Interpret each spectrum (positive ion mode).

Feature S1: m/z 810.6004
810.6010/33 <C46H85NO8P+ (precursor)>
808.5782/4
807.5753/2
806.5741/3
628.5445/2
627.5310/5 <C41H71O4+ loss of C5H14NO4P>
625.5261/5
623.5002/3
185.0765/5
184.0726/100 <C5H15NO4P+>
Interpretation: phosphatidylcholine; PC 38:4; C46H84NO8P; [M+H]+. It comes off at 9.5 min.

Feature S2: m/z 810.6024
810.6004/23 <C46H85NO8P+ (precursor)>
808.5815/9
807.5729/4
806.5718/3
667.5383/2
629.5250/2
628.5423/4
627.5352/12
626.5040/3
625.5311/4
624.5137/3
623.5148/3
313.2664/2
185.0731/5
184.0721/100 <C5H15NO4P+>
135.1129/2
86.0959/3
Interpretation: PC 38:4, C46H84NO8P, [M+H]+; phosphatidylcholine by its class-specific fragments. It comes off at 9.4 min.

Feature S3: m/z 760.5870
760.5876/14 <C42H83NO8P+ (precursor)>
758.5699/12
577.5078/2
576.5085/3
575.5011/3
185.0754/6
184.0728/100 <C5H15NO4P+>
124.9996/3
Interpretation: Level 3: PC 34:1 | C42H82NO8P | [M+H]+. It comes off at 9.5 min.

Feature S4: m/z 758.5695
758.5705/22 <C42H81NO8P+ (precursor)>
756.5555/2
577.5187/3
575.5055/4
185.0777/3
184.0725/100 <C5H15NO4P+>
Interpretation: phosphatidylcholine; PC 34:2; C42H80NO8P; [M+H]+. It comes off at 9.4 min.

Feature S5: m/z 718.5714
718.5778/34 <C40H81NO7P+ (precursor)>
578.5276/7 <C33H73NO4P+ loss of C7H8O3>
577.5187/23 <C37H69O4+ loss of C3H12NO3P>
292.0974/3
274.0893/2
264.2760/2
185.0758/5
184.0724/100 <C5H15NO4P+>
166.0580/2
124.9963/4
Interpretation: ether phosphatidylcholine; PC O-32:1; C40H80NO7P; [M+H]+. It comes off at 9.4 min.

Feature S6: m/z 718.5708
718.5700/26 <C40H81NO7P+ (precursor)>
578.5255/6 <C33H73NO4P+ loss of C7H8O3>
578.4784/2
577.5253/11
313.2740/2
265.2681/2
185.0775/6
184.0728/100 <C5H15NO4P+>
124.9997/3
Interpretation: [M+H]+ of PC O-32:1, C40H80NO7P (rule-based lipid annotation). Only the total of carbons and double bonds is known. It comes off at 9.5 min.

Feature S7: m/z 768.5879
768.5851/32 <C44H83NO7P+ (precursor)>
766.5447/4
765.0930/3
630.5538/5 <C37H77NO4P+ loss of C7H6O3>
629.5464/11 <C41H73O4+ loss of C3H10NO3P>
628.6586/3
628.5506/4
627.5342/19 <C41H71O4+ loss of C3H12NO3P>
625.5176/4
610.4955/3
586.4767/3
508.2334/3
185.0782/4
184.0722/100 <C5H15NO4P+>
184.0322/3
137.1348/3
124.9992/5 <C2H6O4P+>
87.9767/4
Interpretation: ether phosphatidylcholine; PC O-36:4; C44H82NO7P; [M+H]+. It comes off at 9.4 min.

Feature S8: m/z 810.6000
810.6044/21 <C46H85NO8P+ (precursor)>
808.5936/7
808.5403/4
807.5693/7
628.5486/4
627.5320/9 <C41H71O4+ loss of C5H14NO4P>
626.5231/5 <C37H73NO4P+ loss of C9H12O4>
625.5201/8
623.5115/4
341.3046/3
313.2702/3
187.1484/3
185.0751/7
184.0733/100 <C5H15NO4P+>
184.0392/3
125.0009/3
121.1027/3
86.0966/3
Interpretation: phosphatidylcholine; PC 38:4; C46H84NO8P; [M+H]+. It comes off at 9.4 min.

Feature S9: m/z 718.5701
718.5751/29 <C40H81NO7P+ (precursor)>
578.5221/5
577.5164/20 <C37H69O4+ loss of C3H12NO3P>
332.9896/2
185.0754/3
184.0723/100 <C5H15NO4P+>
125.0003/7 <C2H6O4P+>
Interpretation: [M+H]+ of PC O-32:1, C40H80NO7P (rule-based lipid annotation). Sum composition; the individual chains are not resolved. It comes off at 9.5 min.

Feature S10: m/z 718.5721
718.5732/22 <C40H81NO7P+ (precursor)>
578.5159/4
578.3907/3
577.5179/16 <C37H69O4+ loss of C3H12NO3P>
185.0784/3
184.0726/100 <C5H15NO4P+>
125.0049/2
Interpretation: [M+H]+ of PC O-32:1, C40H80NO7P (rule-based lipid annotation). It comes off at 9.5 min.

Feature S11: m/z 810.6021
810.6039/26 <C46H85NO8P+ (precursor)>
627.5305/3
625.5150/4
185.0761/5
184.0726/100 <C5H15NO4P+>
124.9998/4 <C2H6O4P+>
Interpretation: [M+H]+ of PC 38:4, C46H84NO8P (rule-based lipid annotation). It comes off at 9.5 min.

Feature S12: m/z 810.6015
810.6025/47 <C46H85NO8P+ (precursor)>
808.5793/4
808.4642/3
807.5520/4
806.5559/7
628.5345/4
627.5397/11
626.5112/3
625.5223/8
623.5153/3
601.5124/3
398.2715/3
341.2934/2
339.2906/3
329.2642/2
185.0760/8
184.0722/100 <C5H15NO4P+>
124.9989/11 <C2H6O4P+>
Interpretation: Level 3: PC 38:4 | C46H84NO8P | [M+H]+. Sum composition; the individual chains are not resolved. It comes off at 9.4 min.

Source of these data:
Species: Mus musculus
Instrument: Bruker impact HD (Q-TOF)
Study design: Untargeted metabolomics of maternal and fetal samples from mice at embryonic day 15.5 in a maternal immune stimulation (MIA) pregnancy model.
Time: embryonic day 15.5
Data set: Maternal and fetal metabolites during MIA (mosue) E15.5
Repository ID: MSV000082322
